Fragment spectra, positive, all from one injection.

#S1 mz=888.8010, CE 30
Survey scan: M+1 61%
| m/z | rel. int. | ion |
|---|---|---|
| 617.5504 | 4 |  |
| 604.5368 | 4 |  |
| 603.5345 | 50 | C39H71O4+ |
| 601.5206 | 4 |  |
| 591.5352 | 4 | C38H71O4+ |
| 590.5234 | 7 |  |
| 589.5190 | 100 | C38H69O4+ |
| 575.5032 | 4 | C37H67O4+ |
| 339.2896 | 4 |  |
| 265.2524 | 12 | C18H33O+ |
| 251.2367 | 3 |  |
| 247.2415 | 3 |  |
| 233.2265 | 2 |  |
| 163.1481 | 2 |  |
| 151.1480 | 3 |  |
| 149.1324 | 5 | C11H17+ |
| 137.1325 | 3 |  |
| 135.1167 | 9 | C10H15+ |
| 123.1166 | 5 | C9H15+ |
| 121.1009 | 8 | C9H13+ |
| 111.1166 | 4 |  |
| 109.1010 | 10 | C8H13+ |
| 107.0853 | 3 |  |
| 97.1010 | 8 | C7H13+ |
| 95.0854 | 15 | C7H11+ |
Interpretation: Level 3: TG 53:3 | C56H102O6 | [M+NH4]+. Eluted at 1264 s.

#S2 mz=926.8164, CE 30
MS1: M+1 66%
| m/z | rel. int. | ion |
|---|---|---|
| 641.5508 | 11 | C42H73O4+ |
| 631.5659 | 9 | C41H75O4+ |
| 629.5477 | 14 | C41H73O4+ |
| 628.5367 | 12 |  |
| 627.5343 | 100 | C41H71O4+ |
| 625.5174 | 5 | C41H69O4+ |
| 613.5176 | 17 | C40H69O4+ |
| 606.5529 | 6 |  |
| 605.5485 | 6 | C39H73O4+ |
| 604.5374 | 7 |  |
| 603.5342 | 71 | C39H71O4+ |
| 601.5181 | 9 | C39H69O4+ |
| 599.5043 | 7 |  |
| 345.2785 | 5 | C23H37O2+ |
| 339.2887 | 13 | C21H39O3+ |
| 289.2522 | 14 | C20H33O+ |
| 271.2407 | 6 | C20H31+ |
| 265.2527 | 16 | C18H33O+ |
| 247.2417 | 5 | C18H31+ |
| 177.1633 | 5 | C13H21+ |
| 175.1485 | 5 | C13H19+ |
| 163.1479 | 14 | C12H19+ |
| 161.1326 | 6 | C12H17+ |
| 149.1324 | 12 | C11H17+ |
| 137.1323 | 6 | C10H17+ |
| 135.1167 | 19 | C10H15+ |
| 133.1010 | 6 | C10H13+ |
| 131.0851 | 7 | C10H11+ |
| 123.1164 | 12 | C9H15+ |
| 121.1008 | 24 | C9H13+ |
| 119.0854 | 7 | C9H11+ |
| 111.1165 | 9 | C8H15+ |
| 109.1009 | 27 | C8H13+ |
| 107.0853 | 16 | C8H11+ |
| 105.0696 | 7 | C8H9+ |
| 97.1010 | 16 | C7H13+ |
Interpretation: Level 3: TG 56:5 | C59H104O6 | [M+NH4]+. Eluted at 1261 s.

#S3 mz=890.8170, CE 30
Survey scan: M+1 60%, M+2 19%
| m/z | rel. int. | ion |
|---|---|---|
| 631.5656 | 8 | C41H75O4+ |
| 617.5500 | 28 | C40H73O4+ |
| 606.5527 | 6 |  |
| 605.5501 | 86 | C39H73O4+ |
| 604.5370 | 3 |  |
| 603.5344 | 44 | C39H71O4+ |
| 592.5352 | 3 |  |
| 591.5343 | 63 | C38H71O4+ |
| 590.5174 | 3 |  |
| 589.5186 | 41 | C38H69O4+ |
| 578.5204 | 7 |  |
| 577.5189 | 100 | C37H69O4+ |
| 575.5033 | 3 |  |
| 353.3063 | 3 |  |
| 325.2746 | 2 |  |
| 279.2683 | 6 | C19H35O+ |
| 265.2520 | 8 | C18H33O+ |
| 261.2568 | 3 |  |
| 251.2366 | 4 |  |
| 247.2417 | 3 |  |
| 233.2262 | 5 | C17H29+ |
| 165.1638 | 3 |  |
| 163.1481 | 4 |  |
| 151.1478 | 6 | C11H19+ |
| 149.1322 | 8 | C11H17+ |
| 137.1321 | 7 | C10H17+ |
| 135.1166 | 12 | C10H15+ |
| 125.1319 | 3 |  |
| 123.1166 | 14 | C9H15+ |
| 121.1010 | 11 | C9H13+ |
| 111.1166 | 9 | C8H15+ |
| 109.1010 | 22 | C8H13+ |
| 107.0853 | 4 |  |
| 97.1010 | 18 | C7H13+ |
| 95.0853 | 31 | C7H11+ |
| 93.0696 | 3 |  |
Interpretation: [M+NH4]+ of TG 53:2, C56H104O6 (rule-based lipid annotation). Eluted at 1277 s.

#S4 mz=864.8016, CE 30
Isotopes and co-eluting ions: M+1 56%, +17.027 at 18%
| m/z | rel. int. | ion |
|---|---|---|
| 620.5689 | 17 |  |
| 619.5652 | 6 | C40H75O4+ |
| 607.5661 | 6 | C39H75O4+ |
| 606.5578 | 7 |  |
| 593.5465 | 6 |  |
| 592.5385 | 100 |  |
| 591.5339 | 53 | C38H71O4+ |
| 580.5386 | 75 |  |
| 579.5341 | 92 | C37H71O4+ |
| 578.5237 | 22 |  |
| 577.5179 | 14 | C37H69O4+ |
| 566.5273 | 9 |  |
| 565.5142 | 8 |  |
| 564.5067 | 81 |  |
| 563.5027 | 41 | C36H67O4+ |
| 552.5065 | 29 |  |
| 551.5043 | 21 |  |
| 536.4708 | 6 |  |
| 535.4734 | 5 |  |
| 267.2689 | 4 |  |
| 251.2363 | 4 | C17H31O+ |
| 239.2368 | 11 | C16H31O+ |
| 233.2270 | 5 |  |
| 151.1484 | 6 | C11H19+ |
| 149.1323 | 4 | C11H17+ |
| 137.1321 | 12 | C10H17+ |
| 135.1170 | 8 | C10H15+ |
| 123.1168 | 22 | C9H15+ |
| 121.1011 | 10 | C9H13+ |
| 111.1163 | 10 | C8H15+ |
| 110.1047 | 5 |  |
| 109.1010 | 32 | C8H13+ |
| 107.0848 | 4 |  |
| 97.1009 | 22 | C7H13+ |
| 96.0890 | 7 |  |
| 95.0853 | 47 | C7H11+ |
Interpretation: Lipid: TG 51:1 (C54H102O6, [M+NH4]+). Eluted at 1280 s.

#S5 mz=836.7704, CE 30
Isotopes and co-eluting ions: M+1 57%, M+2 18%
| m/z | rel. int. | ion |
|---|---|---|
| 592.5374 | 2 |  |
| 591.5344 | 25 | C38H71O4+ |
| 578.5234 | 9 |  |
| 577.5186 | 100 | C37H69O4+ |
| 565.5188 | 7 | C36H69O4+ |
| 564.5052 | 6 |  |
| 563.5030 | 59 | C36H67O4+ |
| 551.5024 | 26 | C35H67O4+ |
| 550.4904 | 7 |  |
| 549.4875 | 55 | C35H65O4+ |
| 538.4911 | 6 |  |
| 537.4875 | 71 | C34H65O4+ |
| 535.4723 | 2 |  |
| 523.4702 | 13 | C33H63O4+ |
| 509.4562 | 2 |  |
| 299.2584 | 3 |  |
| 265.2522 | 9 | C18H33O+ |
| 251.2375 | 2 |  |
| 247.2422 | 3 |  |
| 239.2367 | 4 |  |
| 211.2070 | 2 |  |
| 207.2117 | 2 |  |
| 165.1636 | 3 |  |
| 151.1475 | 5 | C11H19+ |
| 149.1325 | 4 |  |
| 137.1324 | 8 | C10H17+ |
| 135.1165 | 7 | C10H15+ |
| 125.1322 | 4 | C9H17+ |
| 123.1166 | 13 | C9H15+ |
| 121.1011 | 6 | C9H13+ |
| 111.1166 | 12 | C8H15+ |
| 109.1009 | 24 | C8H13+ |
| 97.1010 | 17 | C7H13+ |
| 95.0853 | 35 | C7H11+ |
Interpretation: Level 3: TG 49:1 | C52H98O6 | [M+NH4]+. Eluted at 1259 s.

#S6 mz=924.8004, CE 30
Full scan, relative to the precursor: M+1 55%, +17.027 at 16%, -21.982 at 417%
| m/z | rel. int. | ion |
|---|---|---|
| 639.5378 | 10 |  |
| 637.5193 | 10 | C42H69O4+ |
| 625.5192 | 9 | C41H69O4+ |
| 623.5089 | 9 |  |
| 611.5039 | 26 | C40H67O4+ |
| 606.5568 | 10 |  |
| 605.5491 | 100 | C39H73O4+ |
| 603.5347 | 30 | C39H71O4+ |
| 353.3054 | 22 | C22H41O3+ |
| 339.2906 | 9 |  |
| 327.2901 | 15 |  |
| 325.2738 | 16 | C20H37O3+ |
| 285.2207 | 13 | C20H29O+ |
| 267.2103 | 17 | C20H27+ |
| 201.1636 | 38 | C15H21+ |
| 185.1323 | 11 | C14H17+ |
| 173.1322 | 15 | C13H17+ |
| 171.1163 | 12 | C13H15+ |
| 161.1330 | 10 | C12H17+ |
| 159.1174 | 18 | C12H15+ |
| 149.1325 | 11 | C11H17+ |
| 145.1010 | 22 | C11H13+ |
| 143.0858 | 10 | C11H11+ |
| 135.1166 | 21 | C10H15+ |
| 133.1011 | 18 | C10H13+ |
| 131.0853 | 27 | C10H11+ |
| 129.0702 | 9 | C10H9+ |
| 123.1166 | 15 | C9H15+ |
| 121.1010 | 21 | C9H13+ |
| 119.0855 | 24 | C9H11+ |
| 117.0697 | 20 | C9H9+ |
| 111.0441 | 10 | C6H7O2+ |
| 109.1008 | 28 | C8H13+ |
| 107.0854 | 15 | C8H11+ |
| 105.0695 | 16 | C8H9+ |
| 97.1013 | 15 | C7H13+ |
Interpretation: Likely formula C59H102O6 ([M+NH4]+, ion C59H106NO6+). Class: Glycerolipids. Eluted at 1261 s.

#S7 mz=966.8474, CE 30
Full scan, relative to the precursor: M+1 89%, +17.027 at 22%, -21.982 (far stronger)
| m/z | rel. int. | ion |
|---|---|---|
| 681.5804 | 9 | C45H77O4+ |
| 653.5566 | 8 |  |
| 648.6032 | 7 |  |
| 647.7267 | 8 |  |
| 647.5977 | 100 | C42H79O4+ |
| 609.4908 | 7 |  |
| 397.3689 | 15 | C28H47N+• |
| 369.3371 | 9 |  |
| 353.3043 | 10 | C22H41O3+ |
| 325.2759 | 12 | C23H35N+• |
| 285.2230 | 12 |  |
| 267.2109 | 15 | C20H27+ |
| 201.1640 | 34 | C15H21+ |
| 187.1478 | 9 | C14H19+ |
| 185.1319 | 9 | C14H17+ |
| 183.1174 | 6 | C14H15+ |
| 175.1485 | 6 | C13H19+ |
| 173.1330 | 13 | C13H17+ |
| 171.1172 | 6 | C13H15+ |
| 159.1160 | 20 | C12H15+ |
| 157.1015 | 8 | C12H13+ |
| 147.1169 | 8 | C11H15+ |
| 145.1012 | 22 | C11H13+ |
| 143.0854 | 8 | C11H11+ |
| 137.1324 | 6 | C10H17+ |
| 135.1169 | 17 | C10H15+ |
| 133.1014 | 15 | C10H13+ |
| 131.0855 | 27 | C10H11+ |
| 129.0702 | 14 | C10H9+ |
| 123.1171 | 7 | C9H15+ |
| 121.1014 | 17 | C9H13+ |
| 119.0856 | 16 | C9H11+ |
| 117.0700 | 15 | C9H9+ |
| 109.1010 | 21 | C8H13+ |
| 107.0860 | 11 | C8H11+ |
| 105.0698 | 16 | C8H9+ |
Interpretation: Likely formula C62H108O6 ([M+NH4]+, ion C62H112NO6+). Class: Glycerolipids. Eluted at 1278 s.

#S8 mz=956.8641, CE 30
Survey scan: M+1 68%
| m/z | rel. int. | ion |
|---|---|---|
| 661.6113 | 7 | C43H81O4+ |
| 659.5955 | 8 | C43H79O4+ |
| 657.5813 | 8 | C43H77O4+ |
| 644.5723 | 9 |  |
| 643.7076 | 2 |  |
| 643.5659 | 100 | C42H75O4+ |
| 643.4247 | 2 |  |
| 633.5827 | 9 |  |
| 632.5707 | 4 |  |
| 631.5665 | 43 | C41H75O4+ |
| 629.5526 | 2 |  |
| 627.5381 | 4 |  |
| 615.5303 | 6 |  |
| 613.5205 | 2 |  |
| 599.5055 | 6 |  |
| 353.3047 | 4 | C22H41O3+ |
| 291.2672 | 7 | C20H35O+ |
| 279.2681 | 7 | C19H35O+ |
| 261.2596 | 3 |  |
| 261.2224 | 2 |  |
| 177.1628 | 2 |  |
| 175.1487 | 3 |  |
| 163.1483 | 6 | C12H19+ |
| 151.1481 | 3 |  |
| 149.1322 | 6 | C11H17+ |
| 147.1176 | 2 |  |
| 137.1325 | 5 | C10H17+ |
| 135.1168 | 9 | C10H15+ |
| 133.1013 | 2 |  |
| 123.1164 | 10 | C9H15+ |
| 121.1008 | 13 | C9H13+ |
| 111.1161 | 5 | C8H15+ |
| 109.1009 | 18 | C8H13+ |
| 107.0854 | 7 | C8H11+ |
Interpretation: Lipid: TG 58:4 (C61H110O6, [M+NH4]+). Eluted at 1284 s.

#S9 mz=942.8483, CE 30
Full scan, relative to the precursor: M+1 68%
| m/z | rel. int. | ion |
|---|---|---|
| 657.5814 | 7 | C43H77O4+ |
| 645.5818 | 37 | C42H77O4+ |
| 644.5698 | 7 |  |
| 643.5659 | 86 | C42H75O4+ |
| 631.5647 | 3 |  |
| 630.5505 | 8 |  |
| 629.5503 | 100 | C41H73O4+ |
| 627.5326 | 6 | C41H71O4+ |
| 619.5681 | 7 |  |
| 618.5519 | 6 |  |
| 617.5505 | 70 | C40H73O4+ |
| 615.5339 | 27 | C40H71O4+ |
| 601.5167 | 8 | C39H69O4+ |
| 599.5051 | 4 |  |
| 353.3050 | 3 |  |
| 339.2894 | 3 |  |
| 293.2848 | 4 |  |
| 291.2680 | 10 | C20H35O+ |
| 279.2686 | 6 | C19H35O+ |
| 265.2525 | 12 | C18H33O+ |
| 263.2376 | 4 |  |
| 191.1801 | 4 |  |
| 177.1644 | 4 |  |
| 175.1488 | 3 |  |
| 165.1644 | 4 |  |
| 163.1485 | 7 | C12H19+ |
| 161.1329 | 4 |  |
| 151.1483 | 5 | C11H19+ |
| 149.1323 | 10 | C11H17+ |
| 137.1326 | 9 | C10H17+ |
| 135.1166 | 17 | C10H15+ |
| 123.1166 | 19 | C9H15+ |
| 121.1010 | 22 | C9H13+ |
| 111.1165 | 9 | C8H15+ |
| 109.1010 | 33 | C8H13+ |
| 107.0851 | 8 | C8H11+ |
Interpretation: [M+NH4]+ of TG 57:4, C60H108O6 (rule-based lipid annotation). Eluted at 1277 s.

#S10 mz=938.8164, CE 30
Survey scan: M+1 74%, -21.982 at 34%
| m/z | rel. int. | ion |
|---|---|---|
| 653.5461 | 9 |  |
| 641.5486 | 17 | C42H73O4+ |
| 639.5337 | 66 | C42H71O4+ |
| 626.5217 | 9 |  |
| 625.5188 | 96 | C41H69O4+ |
| 619.5677 | 9 |  |
| 618.5524 | 13 |  |
| 617.5503 | 100 | C40H73O4+ |
| 615.5336 | 23 | C40H71O4+ |
| 353.3050 | 10 | C22H41O3+ |
| 339.2886 | 10 | C21H39O3+ |
| 287.2366 | 32 | C20H31O+ |
| 279.2670 | 9 | C19H35O+ |
| 269.2251 | 8 | C20H29+ |
| 265.2523 | 14 | C18H33O+ |
| 189.1641 | 8 | C14H21+ |
| 175.1477 | 12 | C13H19+ |
| 173.1319 | 10 | C13H17+ |
| 163.1481 | 11 | C12H19+ |
| 161.1323 | 21 | C12H17+ |
| 159.1163 | 8 | C12H15+ |
| 149.1322 | 16 | C11H17+ |
| 147.1172 | 11 | C11H15+ |
| 145.1017 | 10 | C11H13+ |
| 137.1321 | 8 | C10H17+ |
| 135.1167 | 26 | C10H15+ |
| 133.1008 | 18 | C10H13+ |
| 131.0855 | 12 | C10H11+ |
| 123.1165 | 19 | C9H15+ |
| 121.1009 | 36 | C9H13+ |
| 119.0853 | 22 | C9H11+ |
| 117.0700 | 9 | C9H9+ |
| 111.1163 | 10 | C8H15+ |
| 109.1009 | 39 | C8H13+ |
| 107.0854 | 19 | C8H11+ |
| 105.0698 | 14 | C8H9+ |
Interpretation: Lipid: TG 57:6 (C60H104O6, [M+NH4]+). Eluted at 1259 s.

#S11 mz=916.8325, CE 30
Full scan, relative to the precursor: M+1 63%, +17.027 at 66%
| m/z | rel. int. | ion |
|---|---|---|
| 632.5693 | 5 |  |
| 631.5658 | 45 | C41H75O4+ |
| 617.5508 | 10 | C40H73O4+ |
| 604.5379 | 8 |  |
| 603.5345 | 100 | C39H71O4+ |
| 353.3048 | 4 |  |
| 279.2681 | 6 | C19H35O+ |
| 261.2574 | 3 |  |
| 251.2357 | 3 |  |
| 233.2262 | 3 |  |
| 163.1479 | 3 |  |
| 151.1479 | 2 |  |
| 149.1322 | 7 | C11H17+ |
| 137.1321 | 3 |  |
| 135.1167 | 11 | C10H15+ |
| 123.1167 | 6 | C9H15+ |
| 121.1009 | 9 | C9H13+ |
| 111.1165 | 5 | C8H15+ |
| 109.1008 | 13 | C8H13+ |
| 107.0851 | 4 |  |
| 97.1009 | 9 | C7H13+ |
Interpretation: [M+NH4]+ of TG 55:3, C58H106O6 (rule-based lipid annotation). Eluted at 1285 s.

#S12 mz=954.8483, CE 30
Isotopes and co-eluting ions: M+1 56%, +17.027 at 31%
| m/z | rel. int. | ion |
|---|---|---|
| 669.5852 | 3 |  |
| 655.5700 | 4 |  |
| 642.5540 | 9 |  |
| 641.5502 | 100 | C42H73O4+ |
| 641.4117 | 3 |  |
| 633.5801 | 9 | C41H77O4+ |
| 632.5729 | 5 |  |
| 631.5654 | 56 | C41H75O4+ |
| 625.5190 | 3 |  |
| 613.5170 | 3 |  |
| 353.3059 | 6 |  |
| 345.2773 | 3 |  |
| 289.2523 | 14 | C20H33O+ |
| 287.2372 | 4 | C20H31O+ |
| 279.2686 | 8 | C19H35O+ |
| 271.2430 | 5 |  |
| 261.2582 | 6 | C19H33+ |
| 177.1643 | 5 | C13H21+ |
| 175.1483 | 4 |  |
| 173.1317 | 2 |  |
| 163.1481 | 10 | C12H19+ |
| 161.1326 | 6 | C12H17+ |
| 149.1329 | 7 | C11H17+ |
| 147.1172 | 4 | C11H15+ |
| 145.1015 | 4 | C11H13+ |
| 137.1323 | 3 |  |
| 135.1167 | 12 | C10H15+ |
| 133.1012 | 4 |  |
| 131.0855 | 3 |  |
| 123.1166 | 8 | C9H15+ |
| 121.1008 | 15 | C9H13+ |
| 119.0855 | 5 | C9H11+ |
| 111.1168 | 5 | C8H15+ |
| 109.1009 | 18 | C8H13+ |
| 107.0853 | 10 | C8H11+ |
| 105.0701 | 5 | C8H9+ |
Interpretation: [M+NH4]+ of TG 58:5, C61H108O6 (rule-based lipid annotation). Eluted at 1276 s.

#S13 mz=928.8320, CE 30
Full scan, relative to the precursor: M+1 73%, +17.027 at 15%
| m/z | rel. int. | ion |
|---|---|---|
| 643.5651 | 13 | C42H75O4+ |
| 641.5507 | 25 | C42H73O4+ |
| 632.5692 | 8 |  |
| 631.5657 | 46 | C41H75O4+ |
| 630.5510 | 10 |  |
| 629.5503 | 76 | C41H73O4+ |
| 627.5350 | 28 | C41H71O4+ |
| 617.5504 | 19 | C40H73O4+ |
| 616.5374 | 12 |  |
| 615.5345 | 100 | C40H71O4+ |
| 606.5567 | 8 |  |
| 605.5501 | 55 | C39H73O4+ |
| 603.5363 | 27 |  |
| 601.5193 | 18 | C39H69O4+ |
| 289.2521 | 15 | C20H33O+ |
| 279.2679 | 10 | C19H35O+ |
| 271.2426 | 5 | C20H31+ |
| 265.2528 | 10 | C18H33O+ |
| 263.2367 | 6 | C18H31O+ |
| 177.1642 | 6 | C13H21+ |
| 175.1485 | 5 | C13H19+ |
| 163.1479 | 12 | C12H19+ |
| 161.1323 | 5 | C12H17+ |
| 151.1476 | 5 | C11H19+ |
| 149.1321 | 13 | C11H17+ |
| 147.1175 | 5 | C11H15+ |
| 137.1322 | 10 | C10H17+ |
| 135.1167 | 24 | C10H15+ |
| 133.1012 | 5 | C10H13+ |
| 123.1166 | 19 | C9H15+ |
| 121.1009 | 28 | C9H13+ |
| 119.0857 | 5 | C9H11+ |
| 111.1168 | 10 | C8H15+ |
| 109.1009 | 37 | C8H13+ |
| 107.0852 | 14 | C8H11+ |
| 97.1009 | 23 | C7H13+ |
Interpretation: [M+NH4]+ of TG 56:4, C59H106O6 (rule-based lipid annotation). Sum composition; the individual chains are not resolved. Eluted at 1271 s.

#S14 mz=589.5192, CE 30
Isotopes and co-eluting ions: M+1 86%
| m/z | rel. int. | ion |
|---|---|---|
| 589.5187 | 100 | C38H69O4+ precursor |
| 338.3459 | 6 |  |
| 265.2529 | 9 | C18H33O+ |
| 228.2676 | 5 |  |
| 149.1325 | 12 | C11H17+ |
| 135.1172 | 20 | C10H15+ |
| 123.1171 | 8 | C9H15+ |
| 121.1012 | 21 | C9H13+ |
| 117.9543 | 6 |  |
| 113.0953 | 5 | C7H13O+ |
| 111.1169 | 14 | C8H15+ |
| 109.1011 | 25 | C8H13+ |
| 107.0937 | 5 |  |
| 107.0853 | 12 | C8H11+ |
| 97.1011 | 21 | C7H13+ |
| 96.0761 | 5 |  |
| 95.0853 | 39 | C7H11+ |
| 93.0703 | 5 | C7H9+ |
| 92.0141 | 5 |  |
| 83.0855 | 28 | C6H11+ |
| 81.0696 | 26 | C6H9+ |
| 69.0699 | 27 | C5H9+ |
| 67.0543 | 10 | C5H7+ |
Interpretation: The ion is C38H69O4+. Class: Glycerolipids. Eluted at 1264 s.

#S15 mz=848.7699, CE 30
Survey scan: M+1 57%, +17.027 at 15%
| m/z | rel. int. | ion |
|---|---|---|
| 604.5372 | 2 |  |
| 603.5344 | 20 | C39H71O4+ |
| 589.5187 | 8 | C38H69O4+ |
| 577.5165 | 3 |  |
| 576.5063 | 4 |  |
| 575.5028 | 38 | C37H67O4+ |
| 564.5061 | 8 |  |
| 563.5029 | 100 | C36H67O4+ |
| 561.4869 | 3 |  |
| 551.5035 | 2 |  |
| 549.4877 | 9 | C35H65O4+ |
| 535.4719 | 25 | C34H63O4+ |
| 325.2746 | 3 |  |
| 313.2737 | 2 |  |
| 251.2367 | 6 | C17H31O+ |
| 239.2367 | 4 |  |
| 233.2260 | 5 | C17H29+ |
| 211.2056 | 4 |  |
| 163.1477 | 3 |  |
| 151.1478 | 4 |  |
| 149.1322 | 6 | C11H17+ |
| 137.1324 | 5 | C10H17+ |
| 135.1166 | 10 | C10H15+ |
| 123.1165 | 7 | C9H15+ |
| 121.1008 | 10 | C9H13+ |
| 111.1166 | 6 | C8H15+ |
| 109.1009 | 14 | C8H13+ |
| 107.0852 | 3 |  |
| 97.1009 | 9 | C7H13+ |
| 95.0853 | 21 | C7H11+ |
| 93.0697 | 3 |  |
Interpretation: triacylglycerol; TG 50:2; C53H98O6; [M+NH4]+. Eluted at 1262 s.

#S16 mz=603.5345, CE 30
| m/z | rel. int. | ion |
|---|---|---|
| 603.5343 | 100 | C39H71O4+ precursor |
| 426.9547 | 7 |  |
| 265.2535 | 9 |  |
| 247.2434 | 7 |  |
| 209.8781 | 6 |  |
| 191.2308 | 7 |  |
| 165.1636 | 6 | C12H21+ |
| 151.1481 | 8 | C11H19+ |
| 135.1169 | 18 | C10H15+ |
| 123.1165 | 9 | C9H15+ |
| 121.1014 | 19 | C9H13+ |
| 111.1165 | 13 | C8H15+ |
| 109.1013 | 20 | C8H13+ |
| 107.0858 | 8 | C8H11+ |
| 97.1012 | 23 | C7H13+ |
| 95.0853 | 36 | C7H11+ |
| 93.0700 | 9 | C7H9+ |
| 83.0854 | 30 | C6H11+ |
| 81.0699 | 26 | C6H9+ |
| 80.0974 | 6 |  |
| 69.0699 | 22 | C5H9+ |
| 67.0546 | 9 | C5H7+ |
Interpretation: The ion is C39H71O4+. Class: Glycerolipids. Possibly an in-source product of S13. Eluted at 1267 s.

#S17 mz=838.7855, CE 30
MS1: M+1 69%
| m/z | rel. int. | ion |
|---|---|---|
| 594.5501 | 3 |  |
| 593.5504 | 18 | C38H73O4+ |
| 580.5367 | 4 |  |
| 579.5343 | 47 | C37H71O4+ |
| 566.5266 | 11 |  |
| 565.5193 | 100 | C36H69O4+ |
| 552.5134 | 6 |  |
| 551.5031 | 59 | C35H67O4+ |
| 538.4925 | 4 |  |
| 537.4877 | 54 | C34H65O4+ |
| 324.1652 | 2 |  |
| 267.2707 | 3 |  |
| 239.2368 | 11 | C16H31O+ |
| 225.2218 | 3 |  |
| 155.9593 | 2 |  |
| 151.1471 | 3 |  |
| 137.1328 | 6 | C10H17+ |
| 125.1316 | 3 |  |
| 123.1167 | 13 | C9H15+ |
| 111.1165 | 7 | C8H15+ |
| 109.1011 | 16 | C8H13+ |
| 97.1008 | 10 | C7H13+ |
| 95.0852 | 29 | C7H11+ |
Interpretation: [M+NH4]+ of TG 49:0, C52H100O6 (rule-based lipid annotation). Eluted at 1276 s.

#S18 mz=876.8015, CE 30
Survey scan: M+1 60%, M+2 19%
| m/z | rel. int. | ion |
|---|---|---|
| 618.5540 | 2 |  |
| 617.5504 | 34 | C40H73O4+ |
| 605.5514 | 3 |  |
| 603.5346 | 19 | C39H71O4+ |
| 592.5399 | 3 |  |
| 591.5346 | 41 | C38H71O4+ |
| 590.5242 | 3 |  |
| 589.5191 | 39 | C38H69O4+ |
| 578.5223 | 6 |  |
| 577.5188 | 100 | C37H69O4+ |
| 575.5057 | 2 |  |
| 564.5042 | 2 |  |
| 563.5032 | 39 | C36H67O4+ |
| 549.4908 | 3 |  |
| 339.2891 | 3 |  |
| 265.2525 | 12 | C18H33O+ |
| 251.2361 | 2 |  |
| 247.2422 | 3 |  |
| 165.1636 | 3 |  |
| 163.1479 | 2 |  |
| 151.1481 | 4 | C11H19+ |
| 149.1325 | 6 | C11H17+ |
| 137.1324 | 5 | C10H17+ |
| 135.1168 | 9 | C10H15+ |
| 123.1165 | 9 | C9H15+ |
| 121.1011 | 8 | C9H13+ |
| 111.1166 | 8 | C8H15+ |
| 109.1009 | 16 | C8H13+ |
| 97.1010 | 13 | C7H13+ |
| 95.0853 | 22 | C7H11+ |
| 93.0698 | 2 |  |
Interpretation: Level 3: TG 52:2 | C55H102O6 | [M+NH4]+. Eluted at 1268 s.

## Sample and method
Source: Caenorhabditis elegans
MS platform: Thermo Orbitrap ID-X Tribrid
Material: whole worms (day 1 adults)
Genotype: wild type
Time: day 1 adult
Medium: NGM plates with OP50, 51 mM NaCl
Method: positive mode lipidomics, C18
Sample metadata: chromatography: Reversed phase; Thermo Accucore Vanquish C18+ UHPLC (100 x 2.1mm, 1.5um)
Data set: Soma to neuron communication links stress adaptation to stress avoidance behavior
